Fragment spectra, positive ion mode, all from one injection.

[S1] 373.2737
145.1014:17% = C11H13+
147.1161:11% = C11H15+
157.1004:11% = C12H13+
159.1160:17% = C12H15+
161.1325:15% = C12H17+
185.1331:17% = C14H17+ loss of C10H20O3
186.1369:10%
197.1327:8% = C15H17+ loss of C9H20O3
199.1478:22% = C15H19+ loss of C9H18O3
209.1327:11%
213.1632:23% = C16H21+ loss of C8H16O3
227.1445:9%
227.1799:16% = C17H23+ loss of C7H14O3
239.1779:14%
245.1577:17%
254.2020:31% = C19H26+•
255.2068:10%
273.1828:23%
285.0119:8%
319.2418:8% = C24H31+ loss of 3 H2O
355.2637:100% = C24H35O2+ loss of H2O
356.2668:33%
Call: C24H37O3+; most likely C24H36O3 as [M+H]+. No structure assigned. Retention 6.1 min.

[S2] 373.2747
145.1001:26%
147.1175:18% = C11H15+
157.1035:9%
159.1170:27% = C12H15+
161.1324:9% = C12H17+
171.1120:9%
199.1462:20%
200.1503:8%
209.1343:8%
213.1635:18% = C16H21+ loss of C8H16O3
227.1803:29% = C17H23+ loss of C7H14O3
239.1808:17%
245.1532:26% = C16H21O2+ loss of C8H16O
254.2047:15%
255.2066:16%
267.0011:12%
268.9782:10%
273.1840:16% = C18H25O2+ loss of C6H12O
285.0126:30%
299.0597:16%
355.2637:100% = C24H35O2+ loss of H2O
356.2682:38%
Call: C24H37O3+; most likely C24H36O3 as [M+H]+. No structure assigned. Retention 6.0 min.

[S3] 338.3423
149.1325:100% = C11H17+ loss of C11H27NO
151.1473:11% = C11H19+ loss of C11H25NO
153.1270:32% = C10H17O+ loss of C12H27N
156.1389:26% = C9H18NO+ loss of C13H26
163.1482:50% = C12H19+ loss of C10H25NO
167.1426:21% = C11H19O+ loss of C11H25N
170.1545:25% = C10H20NO+ loss of C12H24
177.1649:26%
181.1591:13% = C12H21O+ loss of C10H23N
184.1703:21% = C11H22NO+ loss of C11H22
191.1792:18%
195.1732:12%
198.1851:18% = C12H24NO+ loss of C10H20
205.1956:14%
209.1890:11% = C14H25O+ loss of C8H19N
212.2023:11%
226.2167:13% = C14H28NO+ loss of C8H16
296.3318:31% = C20H42N+ loss of C2H2O
303.3057:60%
304.3098:14%
321.3168:50%
338.3428:100% = C22H44NO+ precursor
Call: C22H44NO+; most likely C22H43NO as [M+H]+. No structure assigned. Retention 5.8 min.

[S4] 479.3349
155.0678:1% = C6H12NaO3+
251.1253:20% = C12H20NaO4+
252.1290:2%
365.2671:26% = C20H38NaO4+ loss of C6H10O2
366.2696:6%
367.2729:1%
479.3345:100% = C26H48NaO6+ precursor
Call: C26H48NaO6+; most likely C26H48O6 as [M+Na]+. No structure assigned. Retention 5.6 min.

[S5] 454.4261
156.1379:4%
170.1531:3%
184.1692:2%
226.2164:100% = C14H28NO+
227.2199:19%
228.2228:1%
229.2167:1%
244.2276:15% = C14H30NO2+
245.2302:2%
Call: Ion formula C28H56NO3+; adduct and structure open. Retention 6.4 min.

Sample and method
Mass spectrometer: maXis
Run type: standard
Method: LC-MS/MS, maXis Q-ToF, positive mode
Material: synthetic acyl ester mixture with fatty acid C14:0
Dataset: Synthetic mixtures of acyl esters
MassIVE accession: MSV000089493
